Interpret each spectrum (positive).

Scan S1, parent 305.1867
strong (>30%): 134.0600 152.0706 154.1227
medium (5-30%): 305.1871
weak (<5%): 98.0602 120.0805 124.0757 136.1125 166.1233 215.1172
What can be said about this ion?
Likely formula C17H24N2O3 ([M+H]+, ion C17H25N2O3+). Likely class: Pyridines and derivatives. Confidence 0.89. Observed at 5.2 min.
Peak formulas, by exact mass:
134.0600: C8H8NO+
152.0706: C8H10NO2+
154.1227: C9H16NO+
166.1233: C10H16NO+
305.1871: precursor

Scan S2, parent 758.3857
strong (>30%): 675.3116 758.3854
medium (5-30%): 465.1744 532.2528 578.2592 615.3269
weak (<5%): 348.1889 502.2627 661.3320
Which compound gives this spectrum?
Unassigned. Observed at 5.2 min.

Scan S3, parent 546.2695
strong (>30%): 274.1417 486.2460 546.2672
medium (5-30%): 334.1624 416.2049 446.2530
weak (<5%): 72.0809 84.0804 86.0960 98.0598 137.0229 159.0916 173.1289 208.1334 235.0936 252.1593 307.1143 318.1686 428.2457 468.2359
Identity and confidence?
Likely formula C27H41NO9 ([M+Na]+, ion C27H41NNaO9+). Likely class: Fatty Acyls. Confidence 1.00. Observed at 5.2 min.
Peak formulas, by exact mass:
98.0598: C5H8NO+
208.1334: C12H18NO2+
274.1417: C14H21NNaO3+
334.1624: C16H25NNaO5+
416.2049: C21H31NNaO6+
468.2359: C25H35NNaO6+
486.2460: C25H37NNaO7+
546.2672: precursor

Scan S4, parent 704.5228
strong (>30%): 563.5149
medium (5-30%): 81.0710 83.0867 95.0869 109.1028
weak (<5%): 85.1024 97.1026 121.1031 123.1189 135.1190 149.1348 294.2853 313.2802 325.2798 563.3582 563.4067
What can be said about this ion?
Ion formula C38H75NO8P+; adduct and structure open. Likely class: Glycerophospholipids. Confidence 0.91. Observed at 5.3 min.
Peak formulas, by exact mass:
563.5149: C33H72O4P+

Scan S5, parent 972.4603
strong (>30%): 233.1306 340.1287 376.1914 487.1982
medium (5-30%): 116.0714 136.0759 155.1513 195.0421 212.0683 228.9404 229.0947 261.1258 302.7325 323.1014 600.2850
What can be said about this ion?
No annotation. Observed at 5.3 min.

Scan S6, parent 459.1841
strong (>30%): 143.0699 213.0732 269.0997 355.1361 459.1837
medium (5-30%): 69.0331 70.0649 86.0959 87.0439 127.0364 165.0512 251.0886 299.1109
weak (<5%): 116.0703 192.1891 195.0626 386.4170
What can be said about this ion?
Likely formula C19H32O11 ([M+Na]+, ion C19H32NaO11+). Confidence 0.99. Observed at 5.3 min.
Peak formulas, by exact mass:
69.0331: C4H5O+
87.0439: C4H7O2+
127.0364: C4H8NaO3+
143.0699: C7H11O3+
195.0626: C8H12NaO4+
213.0732: C8H14NaO5+
251.0886: C11H16NaO5+
269.0997: C11H18NaO6+
299.1109: C12H20NaO7+
355.1361: C15H24NaO8+
459.1837: precursor

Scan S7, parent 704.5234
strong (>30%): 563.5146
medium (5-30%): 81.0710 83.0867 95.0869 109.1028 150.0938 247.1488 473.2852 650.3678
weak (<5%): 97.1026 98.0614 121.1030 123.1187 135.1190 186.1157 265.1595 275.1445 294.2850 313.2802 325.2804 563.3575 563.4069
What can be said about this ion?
Ion formula C38H75NO8P+; adduct and structure open. Likely class: Glycerophospholipids. Confidence 0.91. Observed at 5.3 min.
Peak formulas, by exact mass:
247.1488: C19H19+
563.5146: C33H72O4P+

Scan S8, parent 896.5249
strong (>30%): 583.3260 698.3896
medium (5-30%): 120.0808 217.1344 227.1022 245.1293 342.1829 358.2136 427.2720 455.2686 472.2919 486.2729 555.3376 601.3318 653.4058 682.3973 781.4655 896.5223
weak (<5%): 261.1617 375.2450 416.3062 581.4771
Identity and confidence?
No confident match or formula. Observed at 5.3 min.

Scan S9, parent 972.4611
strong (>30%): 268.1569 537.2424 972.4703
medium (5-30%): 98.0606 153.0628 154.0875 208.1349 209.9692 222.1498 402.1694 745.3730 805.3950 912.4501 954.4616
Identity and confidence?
No annotation. Observed at 5.4 min.

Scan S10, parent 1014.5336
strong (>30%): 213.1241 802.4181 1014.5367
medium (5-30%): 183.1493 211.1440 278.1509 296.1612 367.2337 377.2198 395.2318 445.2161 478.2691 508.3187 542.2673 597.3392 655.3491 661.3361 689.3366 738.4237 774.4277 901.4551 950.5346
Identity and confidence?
Unassigned. Observed at 5.4 min.

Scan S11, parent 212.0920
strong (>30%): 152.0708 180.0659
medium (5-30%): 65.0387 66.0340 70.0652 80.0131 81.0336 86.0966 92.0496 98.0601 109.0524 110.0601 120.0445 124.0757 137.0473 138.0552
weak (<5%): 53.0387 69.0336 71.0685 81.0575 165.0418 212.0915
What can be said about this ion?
Likely formula C10H13NO4 ([M+H]+, ion C10H14NO4+). Likely class: Benzene and substituted derivatives. Confidence 0.95. Observed at 5.4 min.
Peak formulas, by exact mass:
53.0387: C4H5+
65.0387: C5H5+
66.0340: C4H4N+
69.0336: C4H5O+
70.0652: C4H8N+
80.0131: C4H2NO+
81.0336: C5H5O+
92.0496: C6H6N+
98.0601: C5H8NO+
110.0601: C6H8NO+
120.0445: C7H6NO+
124.0757: C7H10NO+
137.0473: C7H7NO2+•
138.0552: C7H8NO2+
152.0708: C8H10NO2+
180.0659: C9H10NO3+
212.0915: precursor

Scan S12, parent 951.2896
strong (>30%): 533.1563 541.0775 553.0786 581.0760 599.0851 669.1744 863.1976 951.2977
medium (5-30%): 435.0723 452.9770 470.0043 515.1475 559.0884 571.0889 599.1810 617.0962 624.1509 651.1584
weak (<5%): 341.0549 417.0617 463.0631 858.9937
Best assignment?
No annotation. Observed at 5.5 min.

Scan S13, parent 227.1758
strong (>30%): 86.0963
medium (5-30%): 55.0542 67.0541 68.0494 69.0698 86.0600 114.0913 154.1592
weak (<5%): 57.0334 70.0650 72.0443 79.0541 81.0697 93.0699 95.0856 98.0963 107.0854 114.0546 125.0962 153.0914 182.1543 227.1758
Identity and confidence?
Ion formula C12H23N2O2+; adduct and structure open. Likely class: Carboxylic acids and derivatives. Confidence 1.00. Observed at 5.5 min.
Peak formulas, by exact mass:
55.0542: C4H7+
67.0541: C5H7+
68.0494: C4H6N+
69.0698: C5H9+
72.0443: C3H6NO+
81.0697: C6H9+
86.0600: C4H8NO+
86.0963: C5H12N+
95.0856: C7H11+
98.0963: C6H12N+
114.0913: C6H12NO+
125.0962: C8H13O+
154.1592: C10H20N+
227.1758: precursor

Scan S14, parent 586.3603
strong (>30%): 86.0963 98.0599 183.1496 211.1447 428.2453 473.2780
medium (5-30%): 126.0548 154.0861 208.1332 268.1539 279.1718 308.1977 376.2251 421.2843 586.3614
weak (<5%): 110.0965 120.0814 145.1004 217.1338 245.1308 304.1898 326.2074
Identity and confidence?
Likely formula C31H47N5O6 ([M+H]+, ion C31H48N5O6+). Likely class: Polypeptides. Confidence 0.95. Observed at 5.7 min.
Possible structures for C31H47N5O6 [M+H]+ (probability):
CCC(C)C(N)C(=O)N1CCCC1C(=O)N1CCCC1C(=O)NC(CC(C)C)C(=O)NC(Cc1ccccc1)C(=O)O (in silico), p=0.08
CC(C)CC(N)C(=O)N1CCCC1C(=O)N1CCCC1C(=O)NC(CC(C)C)C(=O)NC(Cc1ccccc1)C(=O)O (in silico), p=0.05
not listed, p=0.87
Peak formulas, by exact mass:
86.0963: C5H12N+
98.0599: C5H8NO+
110.0965: C7H12N+
120.0814: C8H10N+
126.0548: C6H8NO2+
154.0861: C8H12NO2+
183.1496: C10H19N2O+
208.1332: C12H18NO2+
211.1447: C11H19N2O2+
217.1338: C13H17N2O+
268.1539: C14H22NO4+
308.1977: C16H26N3O3+
326.2074: C16H28N3O4+
421.2843: C27H37N2O2+
428.2453: C28H32N2O2+•
586.3614: precursor

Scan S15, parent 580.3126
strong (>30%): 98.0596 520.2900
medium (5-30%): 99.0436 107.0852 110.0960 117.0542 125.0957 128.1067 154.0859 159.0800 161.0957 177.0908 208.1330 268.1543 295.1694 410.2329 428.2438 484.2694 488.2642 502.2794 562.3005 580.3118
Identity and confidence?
Ion formula C30H46NO10+; adduct and structure open. Confidence 1.00. Observed at 5.8 min.
Peak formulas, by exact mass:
98.0596: C5H8NO+
99.0436: C5H7O2+
107.0852: C8H11+
110.0960: C7H12N+
117.0542: C5H9O3+
125.0957: C8H13O+
128.1067: C7H14NO+
154.0859: C8H12NO2+
159.0800: C11H11O+
161.0957: C11H13O+
177.0908: C11H13O2+
208.1330: C12H18NO2+
268.1543: C14H22NO4+
295.1694: C20H23O2+
428.2438: C25H34NO5+
484.2694: C28H38NO6+
488.2642: C27H38NO7+
502.2794: C28H40NO7+
520.2900: C28H42NO8+
562.3005: C30H44NO9+
580.3118: precursor

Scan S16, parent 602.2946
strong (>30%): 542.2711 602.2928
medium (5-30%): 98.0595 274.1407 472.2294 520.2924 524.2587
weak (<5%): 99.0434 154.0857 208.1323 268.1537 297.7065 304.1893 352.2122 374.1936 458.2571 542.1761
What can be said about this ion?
Likely formula C30H45NO10 ([M+Na]+, ion C30H45NNaO10+). Confidence 0.98. Observed at 5.8 min.
Peak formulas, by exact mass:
98.0595: C5H8NO+
154.0857: C8H12NO2+
268.1537: C14H22NO4+
274.1407: C14H21NNaO3+
352.2122: C19H30NO5+
374.1936: C19H29NNaO5+
472.2294: C24H35NNaO7+
520.2924: C28H42NO8+
542.2711: C28H41NNaO8+
602.2928: precursor

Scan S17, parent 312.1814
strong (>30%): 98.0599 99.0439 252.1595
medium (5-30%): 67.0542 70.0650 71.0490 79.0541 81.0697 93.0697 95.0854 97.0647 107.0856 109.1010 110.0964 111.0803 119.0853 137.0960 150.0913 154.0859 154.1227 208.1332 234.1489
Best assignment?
Ion formula C16H26NO5+; adduct and structure open. Confidence 0.97. Observed at 5.8 min.
Peak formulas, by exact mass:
67.0542: C5H7+
70.0650: C4H8N+
71.0490: C4H7O+
79.0541: C6H7+
81.0697: C6H9+
93.0697: C7H9+
95.0854: C7H11+
97.0647: C6H9O+
98.0599: C5H8NO+
99.0439: C5H7O2+
107.0856: C8H11+
109.1010: C8H13+
110.0964: C7H12N+
111.0803: C7H11O+
119.0853: C9H11+
137.0960: C9H13O+
150.0913: C9H12NO+
154.0859: C8H12NO2+
154.1227: C9H16NO+
208.1332: C12H18NO2+
234.1489: C14H20NO2+
252.1595: C14H22NO3+

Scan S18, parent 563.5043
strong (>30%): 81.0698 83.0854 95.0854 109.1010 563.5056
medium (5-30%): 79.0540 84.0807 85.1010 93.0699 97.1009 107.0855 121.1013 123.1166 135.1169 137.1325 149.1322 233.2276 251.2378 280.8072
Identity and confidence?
Ion formula C36H67O4+; adduct and structure open. Likely class: Glycerolipids. Confidence 0.99. Observed at 5.8 min.
Peak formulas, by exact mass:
79.0540: C6H7+
81.0698: C6H9+
83.0854: C6H11+
85.1010: C6H13+
93.0699: C7H9+
95.0854: C7H11+
97.1009: C7H13+
107.0855: C8H11+
109.1010: C8H13+
121.1013: C9H13+
123.1166: C9H15+
135.1169: C10H15+
137.1325: C10H17+
149.1322: C11H17+
251.2378: C17H31O+
563.5056: precursor

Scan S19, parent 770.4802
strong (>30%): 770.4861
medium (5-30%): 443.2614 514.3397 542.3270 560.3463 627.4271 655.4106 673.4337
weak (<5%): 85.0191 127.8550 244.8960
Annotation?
Unassigned. Observed at 5.8 min.

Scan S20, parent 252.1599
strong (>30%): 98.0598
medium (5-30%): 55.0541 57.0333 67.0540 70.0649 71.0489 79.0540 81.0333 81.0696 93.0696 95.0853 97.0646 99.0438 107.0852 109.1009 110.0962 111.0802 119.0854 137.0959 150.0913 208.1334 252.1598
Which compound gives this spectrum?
Ion formula C14H22NO3+; adduct and structure open. Confidence 0.99. Observed at 5.8 min.
Peak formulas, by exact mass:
55.0541: C4H7+
57.0333: C3H5O+
67.0540: C5H7+
70.0649: C4H8N+
71.0489: C4H7O+
79.0540: C6H7+
81.0333: C5H5O+
81.0696: C6H9+
93.0696: C7H9+
95.0853: C7H11+
97.0646: C6H9O+
98.0598: C5H8NO+
99.0438: C5H7O2+
107.0852: C8H11+
109.1009: C8H13+
110.0962: C7H12N+
111.0802: C7H11O+
119.0854: C9H11+
137.0959: C9H13O+
150.0913: C9H12NO+
208.1334: C12H18NO2+
252.1598: precursor

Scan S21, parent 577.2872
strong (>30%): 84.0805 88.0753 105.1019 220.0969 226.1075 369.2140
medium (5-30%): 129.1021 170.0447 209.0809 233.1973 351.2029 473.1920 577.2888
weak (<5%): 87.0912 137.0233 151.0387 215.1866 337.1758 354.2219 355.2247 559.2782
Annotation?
Likely formula C28H40N4O9 ([M+H]+, ion C28H41N4O9+). Confidence 0.96. Observed at 5.8 min.
Peak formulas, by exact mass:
84.0805: C5H10N+
88.0753: C4H10NO+
105.1019: C4H13N2O+
129.1021: C6H13N2O+
170.0447: C7H8NO4+
209.0809: C11H13O4+
215.1866: C10H23N4O+
220.0969: C12H14NO3+
226.1075: C11H16NO4+
233.1973: C10H25N4O2+
351.2029: C17H27N4O4+
369.2140: C17H29N4O5+
473.1920: C24H29N2O8+
577.2888: precursor

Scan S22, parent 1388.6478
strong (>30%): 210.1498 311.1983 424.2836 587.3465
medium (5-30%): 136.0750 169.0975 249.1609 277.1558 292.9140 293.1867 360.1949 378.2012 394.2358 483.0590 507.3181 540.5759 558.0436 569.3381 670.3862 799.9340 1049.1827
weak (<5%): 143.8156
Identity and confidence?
Not annotated. Observed at 5.9 min.

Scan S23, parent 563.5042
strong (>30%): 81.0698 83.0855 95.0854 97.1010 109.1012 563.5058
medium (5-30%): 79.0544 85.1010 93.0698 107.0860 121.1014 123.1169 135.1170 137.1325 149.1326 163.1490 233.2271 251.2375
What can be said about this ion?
Ion formula C36H67O4+; adduct and structure open. Likely class: Glycerolipids. Confidence 0.99. Observed at 5.9 min.
Peak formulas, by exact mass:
79.0544: C6H7+
81.0698: C6H9+
83.0855: C6H11+
85.1010: C6H13+
93.0698: C7H9+
95.0854: C7H11+
97.1010: C7H13+
107.0860: C8H11+
109.1012: C8H13+
121.1014: C9H13+
123.1169: C9H15+
135.1170: C10H15+
137.1325: C10H17+
149.1326: C11H17+
163.1490: C12H19+
233.2271: C17H29+
251.2375: C17H31O+
563.5058: precursor

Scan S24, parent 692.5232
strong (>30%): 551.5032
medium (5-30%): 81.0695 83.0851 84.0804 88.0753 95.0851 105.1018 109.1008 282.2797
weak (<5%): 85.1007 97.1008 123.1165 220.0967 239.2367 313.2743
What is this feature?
PE 32:0, C37H74NO8P, [M+H]+; phosphatidylethanolamine by its class-specific fragments. Only the total of carbons and double bonds is known. Observed at 5.9 min.
Peak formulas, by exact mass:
81.0695: C6H9+
83.0851: C6H11+
84.0804: C5H10N+
88.0753: C4H10NO+
95.0851: C7H11+
97.1008: C7H13+
109.1008: C8H13+
123.1165: C9H15+
239.2367: C16H31O+
282.2797: C18H36NO+
313.2743: C19H37O3+
551.5032: C35H67O4+

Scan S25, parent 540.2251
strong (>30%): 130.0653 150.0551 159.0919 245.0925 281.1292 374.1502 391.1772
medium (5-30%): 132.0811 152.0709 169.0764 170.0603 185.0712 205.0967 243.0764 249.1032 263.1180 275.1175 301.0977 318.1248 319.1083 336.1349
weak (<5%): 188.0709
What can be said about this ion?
Likely formula C30H29N5O5 ([M+H]+, ion C30H30N5O5+). Confidence 0.97. Observed at 5.9 min.
Peak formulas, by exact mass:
130.0653: C9H8N+
132.0811: C9H10N+
150.0551: C8H8NO2+
152.0709: C8H10NO2+
159.0919: C10H11N2+
169.0764: C11H9N2+
170.0603: C11H8NO+
185.0712: C11H9N2O+
188.0709: C11H10NO2+
205.0967: C11H13N2O2+
243.0764: C13H11N2O3+
245.0925: C13H13N2O3+
249.1032: C16H13N2O+
263.1180: C17H15N2O+
275.1175: C18H15N2O+
281.1292: C17H17N2O2+
301.0977: C19H13N2O2+
319.1083: C19H15N2O3+
336.1349: C19H18N3O3+
374.1502: C22H20N3O3+
391.1772: C22H23N4O3+

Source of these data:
Organism or sample type: Burkholderia
MS platform: Orbitrap ID-X
Preparation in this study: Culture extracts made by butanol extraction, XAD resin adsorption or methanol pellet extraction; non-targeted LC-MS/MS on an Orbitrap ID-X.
Sample metadata: extract: butanol; medium: M9; method: Orbitrap ID-X LC-MS/MS
Project: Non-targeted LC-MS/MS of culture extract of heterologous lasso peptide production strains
